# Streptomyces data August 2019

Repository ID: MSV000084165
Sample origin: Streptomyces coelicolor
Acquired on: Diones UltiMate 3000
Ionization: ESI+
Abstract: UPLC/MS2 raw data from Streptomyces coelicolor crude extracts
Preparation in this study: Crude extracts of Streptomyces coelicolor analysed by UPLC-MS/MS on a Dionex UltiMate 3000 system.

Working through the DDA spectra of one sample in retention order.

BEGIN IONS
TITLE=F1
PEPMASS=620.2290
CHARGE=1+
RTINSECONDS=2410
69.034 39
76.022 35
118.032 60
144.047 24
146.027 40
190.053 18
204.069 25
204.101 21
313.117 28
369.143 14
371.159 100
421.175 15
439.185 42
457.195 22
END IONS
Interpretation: Unknown.

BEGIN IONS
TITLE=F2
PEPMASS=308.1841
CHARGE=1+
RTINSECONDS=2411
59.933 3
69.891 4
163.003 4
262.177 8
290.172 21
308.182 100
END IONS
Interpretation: Ion formula C15H27NNaO4+; adduct and structure open. (p = 0.92)

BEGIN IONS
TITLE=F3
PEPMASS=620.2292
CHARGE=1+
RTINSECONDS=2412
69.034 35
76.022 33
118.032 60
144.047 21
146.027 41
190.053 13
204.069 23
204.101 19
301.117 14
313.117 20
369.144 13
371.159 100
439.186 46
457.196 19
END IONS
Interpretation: Unknown.

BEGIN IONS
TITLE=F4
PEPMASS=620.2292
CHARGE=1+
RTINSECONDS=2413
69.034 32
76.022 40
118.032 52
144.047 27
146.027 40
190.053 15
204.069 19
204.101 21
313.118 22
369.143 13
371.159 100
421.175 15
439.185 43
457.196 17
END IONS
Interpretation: No confident match or formula.

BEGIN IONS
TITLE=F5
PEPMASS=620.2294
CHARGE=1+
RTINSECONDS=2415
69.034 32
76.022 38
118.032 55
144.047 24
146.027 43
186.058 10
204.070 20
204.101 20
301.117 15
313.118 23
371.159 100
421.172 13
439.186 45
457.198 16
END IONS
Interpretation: No annotation.

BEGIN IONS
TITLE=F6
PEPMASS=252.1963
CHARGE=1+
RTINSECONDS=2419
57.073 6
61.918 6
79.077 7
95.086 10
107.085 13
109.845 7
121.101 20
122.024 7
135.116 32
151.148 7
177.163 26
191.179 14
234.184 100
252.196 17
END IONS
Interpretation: Ion formula C15H26NO2+; adduct and structure open. (p = 1.00)

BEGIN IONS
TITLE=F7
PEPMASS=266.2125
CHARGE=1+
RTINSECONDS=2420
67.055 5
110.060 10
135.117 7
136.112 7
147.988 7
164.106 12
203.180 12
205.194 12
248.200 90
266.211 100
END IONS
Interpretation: C16H28NO2+; most likely C16H27NO2 as [M+H]+. No structure assigned. (p = 0.85)

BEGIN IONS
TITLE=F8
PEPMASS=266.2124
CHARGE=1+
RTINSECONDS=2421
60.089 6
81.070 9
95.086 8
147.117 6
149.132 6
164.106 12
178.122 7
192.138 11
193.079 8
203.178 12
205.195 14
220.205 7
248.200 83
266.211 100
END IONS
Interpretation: C16H28NO2+; most likely C16H27NO2 as [M+H]+. No structure assigned. (p = 0.85)

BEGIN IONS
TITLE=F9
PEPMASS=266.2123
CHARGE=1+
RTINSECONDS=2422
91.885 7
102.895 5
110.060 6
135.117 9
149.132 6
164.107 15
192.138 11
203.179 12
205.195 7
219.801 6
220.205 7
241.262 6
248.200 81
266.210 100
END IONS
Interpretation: C16H28NO2+; most likely C16H27NO2 as [M+H]+. No structure assigned. (p = 0.83)

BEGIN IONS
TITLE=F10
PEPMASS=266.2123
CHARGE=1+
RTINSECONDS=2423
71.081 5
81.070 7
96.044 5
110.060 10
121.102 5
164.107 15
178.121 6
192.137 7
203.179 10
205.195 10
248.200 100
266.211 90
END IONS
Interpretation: C16H28NO2+; most likely C16H27NO2 as [M+H]+. No structure assigned. (p = 0.85)

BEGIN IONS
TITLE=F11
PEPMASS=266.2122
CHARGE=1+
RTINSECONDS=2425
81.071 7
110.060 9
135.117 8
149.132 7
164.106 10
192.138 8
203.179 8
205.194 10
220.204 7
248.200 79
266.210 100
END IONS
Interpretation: C16H28NO2+; most likely C16H27NO2 as [M+H]+. No structure assigned. (p = 0.87)

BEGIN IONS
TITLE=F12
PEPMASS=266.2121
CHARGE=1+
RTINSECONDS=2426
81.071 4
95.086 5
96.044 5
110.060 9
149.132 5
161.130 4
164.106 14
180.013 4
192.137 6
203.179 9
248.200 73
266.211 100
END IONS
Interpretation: C16H28NO2+; most likely C16H27NO2 as [M+H]+. No structure assigned. (p = 0.85)

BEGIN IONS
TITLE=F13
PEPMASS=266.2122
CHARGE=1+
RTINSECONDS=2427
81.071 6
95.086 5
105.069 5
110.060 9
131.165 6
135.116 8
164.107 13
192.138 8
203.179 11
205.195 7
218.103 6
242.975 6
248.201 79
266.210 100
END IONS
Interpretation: C16H28NO2+; most likely C16H27NO2 as [M+H]+. No structure assigned. (p = 0.84)

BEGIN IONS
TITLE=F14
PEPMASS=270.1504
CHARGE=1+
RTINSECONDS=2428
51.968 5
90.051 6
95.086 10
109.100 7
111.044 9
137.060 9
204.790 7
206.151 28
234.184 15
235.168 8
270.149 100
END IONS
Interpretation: C12H25NNaO2S+; most likely C12H25NO2S as [M+Na]+. No structure assigned. This ion alone may not settle the call. (p = 0.90)

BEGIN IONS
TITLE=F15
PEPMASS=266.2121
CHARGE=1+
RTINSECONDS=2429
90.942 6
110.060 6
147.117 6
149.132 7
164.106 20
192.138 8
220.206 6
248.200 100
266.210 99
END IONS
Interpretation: C16H28NO2+; most likely C16H27NO2 as [M+H]+. No structure assigned. (p = 0.93)

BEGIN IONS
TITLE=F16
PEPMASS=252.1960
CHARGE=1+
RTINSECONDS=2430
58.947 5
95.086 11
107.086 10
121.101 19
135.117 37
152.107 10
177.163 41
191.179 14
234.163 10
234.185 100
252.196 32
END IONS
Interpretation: Ion formula C15H26NO2+; adduct and structure open. (p = 1.00)

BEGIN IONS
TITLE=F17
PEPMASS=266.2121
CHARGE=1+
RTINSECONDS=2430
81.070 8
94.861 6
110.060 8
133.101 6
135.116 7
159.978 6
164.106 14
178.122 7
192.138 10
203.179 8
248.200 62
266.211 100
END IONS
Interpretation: C16H28NO2+; most likely C16H27NO2 as [M+H]+. No structure assigned. (p = 0.84)

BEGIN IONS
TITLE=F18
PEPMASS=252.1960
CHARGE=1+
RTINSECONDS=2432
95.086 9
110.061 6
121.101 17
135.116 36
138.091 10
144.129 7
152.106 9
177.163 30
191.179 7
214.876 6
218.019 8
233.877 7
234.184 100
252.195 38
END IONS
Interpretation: Ion formula C15H26NO2+; adduct and structure open. (p = 1.00)

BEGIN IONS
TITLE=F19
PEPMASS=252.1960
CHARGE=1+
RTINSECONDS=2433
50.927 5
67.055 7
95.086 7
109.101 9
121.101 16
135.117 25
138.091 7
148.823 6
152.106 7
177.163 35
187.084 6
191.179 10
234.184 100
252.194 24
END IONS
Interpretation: Ion formula C15H26NO2+; adduct and structure open. (p = 1.00)

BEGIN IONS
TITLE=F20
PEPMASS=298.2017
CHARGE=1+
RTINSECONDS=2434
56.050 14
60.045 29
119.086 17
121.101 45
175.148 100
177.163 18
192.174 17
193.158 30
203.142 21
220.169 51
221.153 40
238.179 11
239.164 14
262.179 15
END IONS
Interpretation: C16H28NO4+; most likely C16H27NO4 as [M+H]+. No structure assigned. (p = 0.87)
